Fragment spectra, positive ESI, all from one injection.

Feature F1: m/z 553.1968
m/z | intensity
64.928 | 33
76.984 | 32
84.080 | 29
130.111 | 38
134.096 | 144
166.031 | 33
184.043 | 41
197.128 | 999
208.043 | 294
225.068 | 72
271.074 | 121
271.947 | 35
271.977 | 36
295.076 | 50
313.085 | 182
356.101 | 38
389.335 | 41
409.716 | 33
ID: No annotation. It comes off at 8.6 min.

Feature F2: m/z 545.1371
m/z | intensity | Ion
84.044 | 70 | C4H6NO+
130.050 | 999 | C5H8NO3+
177.033 | 127 | 
177.055 | 143 | C10H9O3+
177.999 | 79 | 
188.071 | 153 | C11H10NO2+
195.026 | 97 | 
199.071 | 177 | C8H11N2O4+
223.020 | 258 | 
231.043 | 83 | C8H11N2O4S+
248.092 | 105 | C13H14NO4+
265.118 | 134 | C13H17N2O4+
289.031 | 257 | 
298.052 | 294 | 
317.113 | 446 | 
352.063 | 115 | 
470.103 | 164 | C19H24N3O7S2+
545.137 | 86 | C21H29N4O9S2+ precursor
ID: Likely formula C21H28N4O9S2 ([M+H]+, ion C21H29N4O9S2+). Likely class: Carboxylic acids and derivatives. Estimated probability 0.98. It comes off at 8.8 min.
Candidates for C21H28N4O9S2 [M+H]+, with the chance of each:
- 0.20 NC(CSSCC(NC(=O)CCC(NC(=O)Cc1ccccc1)C(=O)O)C(=O)NCC(=O)O)C(=O)O (in silico)
- 0.80 something else

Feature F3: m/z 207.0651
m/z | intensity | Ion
91.054 | 14 | C7H7+
105.070 | 10 | C8H9+
119.049 | 15 | C8H7O+
133.064 | 13 | C9H9O+
137.059 | 23 | C8H9O2+
147.044 | 158 | C9H7O2+
147.080 | 25 | 
147.117 | 11 | 
161.060 | 31 | C10H9O2+
161.069 | 26 | 
161.096 | 26 | 
163.075 | 11 | C10H11O2+
165.018 | 10 | C8H5O4+
165.055 | 183 | C9H9O3+
179.070 | 30 | C10H11O3+
189.054 | 39 | C11H9O3+
189.090 | 28 | 
207.065 | 999 | C11H11O4+ precursor
ID: The ion is C11H11O4+. Estimated probability 1.00. It comes off at 8.8 min.

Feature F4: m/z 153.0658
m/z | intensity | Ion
61.029 | 17 | C2H5O2+
79.054 | 35 | C6H7+
93.070 | 42 | 
107.049 | 35 | 
107.085 | 54 | 
109.076 | 142 | C6H9N2+
109.101 | 21 | 
110.060 | 24 | C6H8NO+
111.044 | 34 | C6H7O2+
111.063 | 37 | 
111.080 | 25 | 
125.060 | 35 | 
125.071 | 139 | C6H9N2O+
135.044 | 22 | 
135.080 | 43 | 
135.117 | 24 | 
136.039 | 24 | C7H6NO2+
153.066 | 999 | C7H9N2O2+ precursor
ID: The ion is C7H9N2O2+. Possibly formed in the source. Estimated probability 0.99. It comes off at 8.6 min.

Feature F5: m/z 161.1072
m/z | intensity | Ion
55.018 | 20 | 
79.054 | 31 | 
91.054 | 62 | C7H7+
105.070 | 167 | C8H9+
115.054 | 33 | 
117.070 | 32 | 
118.065 | 33 | 
119.068 | 93 | 
119.086 | 61 | C9H11+
133.065 | 106 | 
133.084 | 33 | 
133.101 | 67 | 
143.085 | 56 | 
143.126 | 23 | 
144.081 | 999 | C10H10N+
161.107 | 269 | C10H13N2+ precursor
ID: The ion is C10H13N2+. Estimated probability 1.00. It comes off at 8.7 min.

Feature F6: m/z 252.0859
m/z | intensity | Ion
55.054 | 140 | C4H7+
83.049 | 218 | C5H7O+
94.065 | 109 | C6H8N+
111.044 | 235 | C6H7O2+
120.081 | 290 | C8H10N+
124.039 | 491 | C6H6NO2+
129.055 | 448 | C6H9O3+
136.112 | 106 | C9H14N+
138.055 | 431 | C7H8NO2+
146.060 | 86 | C9H8NO+
146.096 | 67 | C10H12N+
162.091 | 139 | C10H12NO+
164.070 | 81 | C9H10NO2+
164.107 | 72 | C10H14NO+
178.086 | 80 | C10H12NO2+
234.076 | 93 | C12H12NO4+
234.111 | 83 | 
252.086 | 999 | C12H14NO5+ precursor
ID: Ion formula probably C12H14NO5+. Estimated probability 0.76. It comes off at 8.8 min.

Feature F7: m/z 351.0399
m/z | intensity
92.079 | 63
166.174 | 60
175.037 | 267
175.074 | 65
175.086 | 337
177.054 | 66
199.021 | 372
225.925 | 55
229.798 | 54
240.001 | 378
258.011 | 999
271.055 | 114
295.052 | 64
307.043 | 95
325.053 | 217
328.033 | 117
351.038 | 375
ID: Not annotated. It comes off at 8.6 min.

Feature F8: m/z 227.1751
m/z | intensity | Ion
55.054 | 22 | 
83.085 | 27 | 
100.112 | 999 | C6H14N+
209.165 | 405 | C12H21N2O+
210.076 | 97 | 
227.175 | 819 | C12H23N2O2+ precursor
ID: The ion is C12H23N2O2+. Estimated probability 1.00. It comes off at 8.7 min.

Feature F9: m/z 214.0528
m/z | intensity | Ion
82.065 | 7 | 
86.990 | 8 | 
105.000 | 8 | C3H5O2S+
110.060 | 18 | C6H8NO+
140.053 | 12 | C7H10NS+
141.001 | 30 | C6H5O2S+
142.032 | 51 | C6H8NOS+
150.089 | 27 | 
154.086 | 13 | C8H12NO2+
158.027 | 32 | C6H8NO2S+
168.048 | 208 | C8H10NOS+
168.102 | 22 | 
186.058 | 77 | C8H12NO2S+
196.043 | 16 | C9H10NO2S+
196.097 | 12 | 
196.134 | 11 | 
197.137 | 28 | 
214.053 | 999 | C9H12NO3S+ precursor
ID: The ion is C9H12NO3S+. Estimated probability 0.96. It comes off at 8.7 min.

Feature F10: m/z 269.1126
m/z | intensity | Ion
84.081 | 48 | C5H10N+
85.028 | 67 | C4H5O2+
110.072 | 47 | 
126.055 | 77 | C6H8NO2+
130.050 | 45 | C5H8NO3+
134.096 | 311 | C9H12N+
161.107 | 371 | C10H13N2+
178.086 | 392 | C10H12NO2+
182.058 | 126 | C9H10O4+•
187.111 | 47 | 
197.128 | 146 | C10H17N2O2+
205.097 | 999 | C11H13N2O2+
210.053 | 201 | C10H10O5+•
210.076 | 110 | C10H12NO4+
223.108 | 171 | C11H15N2O3+
225.124 | 46 | C11H17N2O3+
233.116 | 47 | 
251.092 | 42 | 
ID: Likely formula C12H16N2O5 ([M+H]+, ion C12H17N2O5+). Likely class: Carboxylic acids and derivatives. Estimated probability 0.93. It comes off at 8.8 min.
Candidates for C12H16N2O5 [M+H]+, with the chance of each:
- 0.18 NC(CCCCn1c(C=O)ccc1C(=O)O)C(=O)O (in silico)
- 0.82 something else

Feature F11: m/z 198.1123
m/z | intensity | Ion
70.065 | 41 | C4H8N+
81.070 | 18 | C6H9+
84.044 | 16 | C4H6NO+
86.096 | 19 | C5H12N+
98.060 | 69 | C5H8NO+
109.064 | 45 | C7H9O+
136.076 | 21 | C8H10NO+
137.060 | 142 | C8H9O2+
138.055 | 15 | C7H8NO2+
138.091 | 27 | C8H12NO+
140.071 | 58 | C7H10NO2+
152.070 | 51 | C8H10NO2+
152.107 | 32 | C9H14NO+
154.086 | 15 | C8H12NO2+
180.065 | 65 | 
180.102 | 238 | C10H14NO2+
180.138 | 39 | 
198.112 | 999 | C10H16NO3+ precursor
ID: The ion is C10H16NO3+. Estimated probability 0.99. It comes off at 8.6 min.

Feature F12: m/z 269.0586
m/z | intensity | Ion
84.044 | 46 | C4H6NO+
95.086 | 23 | 
101.071 | 22 | 
123.080 | 39 | 
130.050 | 270 | C5H8NO3+
140.016 | 95 | C6H6NOS+
155.027 | 106 | C6H7N2OS+
181.043 | 257 | C8H9N2OS+
223.053 | 96 | C10H11N2O2S+
227.048 | 999 | C9H11N2O3S+
269.059 | 96 | C11H13N2O4S+ precursor
ID: Likely formula C11H12N2O4S ([M+H]+, ion C11H13N2O4S+). Likely class: Carboxylic acids and derivatives. Estimated probability 0.85. It comes off at 8.7 min.

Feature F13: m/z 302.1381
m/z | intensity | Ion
56.050 | 59 | C3H6N+
85.028 | 41 | C4H5O2+
147.044 | 61 | C9H7O2+
181.133 | 68 | 
187.075 | 115 | C12H11O2+
227.001 | 28 | 
227.093 | 65 | 
229.086 | 120 | C14H13O3+
242.117 | 21 | 
284.128 | 999 | C17H18NO3+
302.138 | 705 | C17H20NO4+ precursor
ID: Likely formula C17H19NO4 ([M+H]+, ion C17H20NO4+). Likely class: Phenanthrenes and derivatives. Estimated probability 0.98. It comes off at 8.6 min.
Candidates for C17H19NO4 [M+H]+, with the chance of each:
- 0.42 Noroxycodone, COc1ccc2c3c1OC1C(=O)CCC4(O)C(C2)NCCC314
- 0.09 Oxymorphone, CN1CCC23c4c5ccc(O)c4OC2C(=O)CCC3(O)C1C5
- 0.08 COc1ccc2c3c1OC1C(=O)CCC4C(NCCC314)C2O
- 0.06 COc1ccc2c3c1OC1C(O)CCC4(O)C5N(C)C25CC314
- 0.05 CC1CC(=O)C2Oc3c(O)ccc4c3C23CCNC(C4)C13O
- 0.30 something else

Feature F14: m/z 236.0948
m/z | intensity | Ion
55.055 | 77 | C4H7+
60.045 | 52 | C2H6NO+
70.029 | 80 | C3H4NO+
84.044 | 110 | C4H6NO+
88.039 | 192 | C3H6NO2+
105.037 | 213 | C4H9OS+
113.042 | 100 | C6H9S+
115.075 | 789 | C6H11O2+
130.050 | 695 | C5H8NO3+
131.053 | 828 | C6H11OS+
136.076 | 221 | C8H10NO+
177.058 | 999 | C7H13O3S+
190.087 | 140 | 
194.084 | 384 | C7H16NO3S+
208.060 | 50 | 
218.080 | 208 | 
218.119 | 59 | 
219.068 | 80 | C9H15O4S+
ID: Likely formula C9H17NO4S ([M+H]+, ion C9H18NO4S+). Likely class: Carboxylic acids and derivatives. Estimated probability 0.96. It comes off at 8.6 min.
Candidates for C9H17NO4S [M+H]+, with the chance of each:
- 0.12 2-acetamido-3-(4-hydroxybutan-2-ylsulfanyl)propanoic acid, CC(=O)NC(CSC(C)CCO)C(=O)O
- 0.05 CC(=O)NC(CSCC(C)CO)C(=O)O
- 0.83 something else

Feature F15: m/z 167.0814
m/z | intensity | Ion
79.054 | 15 | C6H7+
93.070 | 25 | C7H9+
107.085 | 57 | 
110.034 | 14 | 
121.065 | 35 | 
121.076 | 209 | C7H9N2+
121.101 | 47 | 
122.083 | 19 | 
123.091 | 73 | C7H11N2+
124.050 | 46 | 
125.060 | 15 | C7H9O2+
139.075 | 14 | 
139.087 | 55 | C7H11N2O+
139.123 | 28 | 
142.061 | 23 | 
149.071 | 194 | C8H9N2O+
149.096 | 43 | 
167.082 | 999 | C8H11N2O2+ precursor
ID: Likely formula C8H10N2O2 ([M+H]+, ion C8H11N2O2+). Estimated probability 0.95. It comes off at 8.7 min.

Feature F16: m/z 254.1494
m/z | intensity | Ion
95.060 | 26 | 
110.071 | 719 | C5H8N3+
140.016 | 38 | 
141.066 | 24 | 
156.077 | 999 | C6H10N3O2+
195.030 | 31 | 
208.144 | 227 | C11H18N3O+
236.139 | 78 | C12H18N3O2+
254.150 | 449 | C12H20N3O3+ precursor
ID: [M+H]+ of C12H19N3O3: 2-(hexanoylamino)-3-(1H-imidazol-5-yl)propanoic acid, CCCCCC(=O)NC(Cc1cnc[nH]1)C(=O)O, or an isomer much like it. Likely class: Carboxylic acids and derivatives. Estimated probability 0.91. It comes off at 8.6 min.
Candidates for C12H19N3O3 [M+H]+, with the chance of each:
- 0.37 2-(hexanoylamino)-3-(1H-imidazol-5-yl)propanoic acid, CCCCCC(=O)NC(Cc1cnc[nH]1)C(=O)O
- 0.04 His-C6:0, CCCCCC(=O)NC(Cc1ncc[nH]1)C(=O)O
- 0.59 something else

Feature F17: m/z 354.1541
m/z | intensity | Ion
60.081 | 116 | C3H10N+
85.028 | 47 | C4H5O2+
144.102 | 45 | C7H14NO2+
145.050 | 33 | 
151.039 | 869 | C8H7O3+
211.060 | 33 | 
295.081 | 37 | C14H15O7+
354.154 | 999 | C17H24NO7+ precursor
ID: The ion is C17H24NO7+. Estimated probability 0.98. It comes off at 8.6 min.

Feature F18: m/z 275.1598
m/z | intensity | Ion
55.055 | 44 | C4H7+
83.085 | 88 | C6H11+
84.044 | 142 | C4H6NO+
84.080 | 38 | 
101.071 | 190 | C4H9N2O+
111.080 | 999 | C7H11O+
121.084 | 42 | 
127.050 | 104 | C5H7N2O2+
128.053 | 58 | 
128.107 | 181 | C7H14NO+
129.066 | 457 | C5H9N2O2+
130.050 | 567 | C5H8NO3+
147.076 | 596 | C5H11N2O3+
198.076 | 59 | C9H12NO4+
239.139 | 83 | C12H19N2O3+
240.123 | 87 | C12H18NO4+
257.126 | 40 | 
257.149 | 347 | C12H21N2O4+
ID: Likely formula C12H22N2O5 ([M+H]+, ion C12H23N2O5+). Likely class: Carboxylic acids and derivatives. Estimated probability 0.98. It comes off at 8.8 min.
Candidates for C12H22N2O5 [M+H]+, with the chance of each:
- 0.30 N(2)-(3-hydroxy-3-methylhexanoyl)-glutamine, CCCC(C)(O)CC(=O)NC(CCC(N)=O)C(=O)O
- 0.03 5-amino-2-(3-hydroxyheptanoylamino)-5-oxopentanoic acid, CCCCC(O)CC(=O)NC(CCC(N)=O)C(=O)O (in silico)
- 0.67 something else

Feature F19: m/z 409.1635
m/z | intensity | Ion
120.048 | 40 | 
163.005 | 32 | 
166.050 | 47 | C8H8NO3+
184.060 | 74 | C8H10NO4+
191.037 | 204 | C7H11O4S+
208.064 | 57 | C7H14NO4S+
232.064 | 50 | C9H14NO4S+
233.080 | 26 | 
243.080 | 49 | C10H15N2O3S+
261.091 | 57 | C10H17N2O4S+
274.092 | 25 | 
279.101 | 999 | C10H19N2O5S+
391.153 | 352 | C16H27N2O7S+
ID: Likely formula C16H28N2O8S ([M+H]+, ion C16H29N2O8S+). Estimated probability 0.92. It comes off at 8.6 min.

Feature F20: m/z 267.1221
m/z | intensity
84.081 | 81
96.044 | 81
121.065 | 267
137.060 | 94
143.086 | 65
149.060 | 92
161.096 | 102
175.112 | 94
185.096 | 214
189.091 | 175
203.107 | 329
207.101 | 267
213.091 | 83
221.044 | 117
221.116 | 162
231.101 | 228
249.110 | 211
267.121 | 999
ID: Not annotated. It comes off at 8.6 min.

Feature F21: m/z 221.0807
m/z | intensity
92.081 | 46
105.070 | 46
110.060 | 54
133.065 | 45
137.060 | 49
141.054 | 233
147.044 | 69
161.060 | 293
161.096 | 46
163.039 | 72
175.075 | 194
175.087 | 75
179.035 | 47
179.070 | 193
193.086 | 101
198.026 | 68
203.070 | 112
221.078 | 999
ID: No confident match or formula. It comes off at 8.7 min.

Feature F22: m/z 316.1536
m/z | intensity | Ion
60.081 | 42 | 
85.028 | 100 | 
86.096 | 136 | 
132.102 | 28 | 
137.060 | 34 | 
185.056 | 94 | 
211.096 | 85 | 
241.110 | 43 | 
256.132 | 45 | C16H18NO2+
257.102 | 28 | 
298.144 | 999 | C18H20NO3+
316.151 | 926 | C18H22NO4+ precursor
ID: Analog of Oxymorphone (CN1CCC23c4c5ccc(O)c4OC2C(=O)CCC3(O)C1C5); mass difference +14.0157, +CH2. Likely C18H21NO4, observed as [M+H]+. The formula is firmer than the structure. It comes off at 8.8 min.

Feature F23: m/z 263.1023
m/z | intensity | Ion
70.029 | 320 | C3H4NO+
70.065 | 60 | C4H8N+
116.071 | 999 | C5H10NO2+
120.081 | 710 | C8H10N+
146.096 | 25 | 
172.076 | 65 | C11H10NO+
189.102 | 278 | C11H13N2O+
217.097 | 239 | C12H13N2O2+
245.092 | 132 | C13H13N2O3+
263.101 | 24 | C13H15N2O4+ precursor
ID: Likely formula C13H14N2O4 ([M+H]+, ion C13H15N2O4+). Likely class: Carboxylic acids and derivatives. Estimated probability 0.86. It comes off at 8.8 min.
Candidates, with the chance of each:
- 0.33 O=C(O)CC1NC(=O)C(Cc2ccccc2)NC1=O as [M+H]+
- 0.06 5-benzyl-1-methyl-3,6-dioxopiperazine-2-carboxylic acid, CN1C(=O)C(Cc2ccccc2)NC(=O)C1C(=O)O as [M+H]+
- 0.06 Asp-Phe, NC(CC(=O)O)C(=O)NC(Cc1ccccc1)C(=O)O as [M+H-H2O]+
- 0.05 6-amino-3-benzyl-1,4-oxazocane-2,5,8-trione, NC1CC(=O)OC(=O)C(Cc2ccccc2)NC1=O as [M+H]+
- 0.50 something else

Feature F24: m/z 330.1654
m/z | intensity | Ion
60.045 | 198 | C2H6NO+
84.044 | 75 | C4H6NO+
86.096 | 266 | C5H12N+
88.039 | 73 | C3H6NO2+
106.050 | 999 | C3H8NO3+
129.066 | 38 | 
141.066 | 40 | 
154.086 | 111 | C8H12NO2+
197.128 | 694 | C10H17N2O2+
201.123 | 31 | 
225.123 | 134 | C11H17N2O3+
312.155 | 197 | C14H22N3O5+
ID: The ion is C14H24N3O6+. Estimated probability 1.00. It comes off at 8.6 min.
Candidates, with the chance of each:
- 0.12 Glu-Leu-Ser, CC(C)CC(NC(=O)C(N)CCC(=O)O)C(=O)NC(CO)C(=O)O as [M+H-H2O]+
- 0.07 CC(C)CC(NC(=O)C1CCC(=O)N1)C(=O)NC(CO)C(=O)O as [M+H]+ (in silico)
- 0.04 Glu-Ile-Ser, CCC(C)C(NC(=O)C(N)CCC(=O)O)C(=O)NC(CO)C(=O)O as [M+H-H2O]+
- 0.77 something else

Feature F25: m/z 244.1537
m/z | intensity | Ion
60.081 | 75 | C3H10N+
83.049 | 232 | C5H7O+
85.028 | 999 | C4H5O2+
91.054 | 246 | C7H7+
94.065 | 33 | 
101.060 | 48 | C5H9O2+
123.080 | 55 | C8H11O+
126.022 | 690 | 
164.070 | 115 | C9H10NO2+
185.081 | 665 | C9H13O4+
190.122 | 55 | C12H16NO+
198.059 | 28 | 
203.043 | 68 | 
208.133 | 132 | C12H18NO2+
226.053 | 29 | 
226.144 | 95 | C12H20NO3+
229.110 | 59 | 
244.155 | 599 | C12H22NO4+ precursor
ID: Level 3: CAR 5:1 | C12H21NO4 | [M+H]+. The chain is known only by its carbons and double bonds. It comes off at 8.7 min.

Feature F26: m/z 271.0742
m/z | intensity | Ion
88.039 | 23 | 
108.044 | 115 | C6H6NO+
130.050 | 116 | C5H8NO3+
140.016 | 807 | C6H6NOS+
142.032 | 25 | 
162.022 | 131 | C5H8NO3S+
166.032 | 209 | C8H8NOS+
182.027 | 999 | C8H8NO2S+
194.027 | 39 | 
208.043 | 453 | C10H10NO2S+
212.038 | 23 | 
225.069 | 95 | C10H13N2O2S+
229.044 | 24 | 
229.064 | 74 | C9H13N2O3S+
254.048 | 91 | C11H12NO4S+
271.075 | 140 | C11H15N2O4S+ precursor
ID: The ion is C11H15N2O4S+. Likely class: Carboxylic acids and derivatives. Estimated probability 1.00. It comes off at 8.6 min.

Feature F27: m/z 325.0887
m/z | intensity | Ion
85.028 | 32 | 
121.028 | 27 | 
149.057 | 999 | C7H10NaO2+
199.021 | 89 | C6H8NaO6+
325.089 | 244 | C13H18NaO8+ precursor
ID: Likely formula C13H18O8 ([M+Na]+, ion C13H18NaO8+). Estimated probability 0.97. It comes off at 8.6 min.

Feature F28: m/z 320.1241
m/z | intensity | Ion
99.055 | 80 | C4H7N2O+
120.081 | 526 | C8H10N+
122.027 | 36 | 
127.050 | 464 | C5H7N2O2+
143.070 | 65 | C7H11O3+
144.074 | 81 | 
155.045 | 126 | C6H7N2O3+
163.075 | 21 | 
166.086 | 20 | 
181.086 | 30 | 
274.118 | 999 | C14H16N3O3+
302.110 | 21 | 
ID: Likely formula C15H17N3O5 ([M+H]+, ion C15H18N3O5+). Likely class: Carboxylic acids and derivatives. Estimated probability 0.99. It comes off at 8.8 min.
Candidates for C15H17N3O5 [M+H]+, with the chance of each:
- 0.45 CN1CC(=O)N(CC(=O)NC(Cc2ccccc2)C(=O)O)C1=O
- 0.55 something else

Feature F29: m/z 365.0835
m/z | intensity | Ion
85.893 | 50 | 
89.873 | 48 | 
155.151 | 62 | 
181.011 | 230 | C6H6NaO5+
189.052 | 999 | C9H10NaO3+
189.090 | 134 | 
199.021 | 769 | C6H8NaO6+
207.062 | 84 | C9H12NaO4+
365.088 | 439 | C15H18NaO9+ precursor
ID: The ion is C15H18NaO9+. Likely class: Organooxygen compounds. Estimated probability 0.97. It comes off at 8.8 min.
Candidates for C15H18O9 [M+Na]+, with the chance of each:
- 0.05 O=CCCc1cccc(O)c1OC1OC(C(=O)O)C(O)C(O)C1O
- 0.04 O=C(CCc1cccc(O)c1)OC1OC(C(=O)O)C(O)C(O)C1O
- 0.03 COC(=O)Cc1ccc(OC2OC(C(=O)O)C(O)C(O)C2O)cc1 (in silico)
- 0.88 something else

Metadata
Sample origin: Homo sapiens
Sample metadata: method: LC-MS/MS positive, data-dependent MS2 setting IE1; material: urine; treatment: smokers
Data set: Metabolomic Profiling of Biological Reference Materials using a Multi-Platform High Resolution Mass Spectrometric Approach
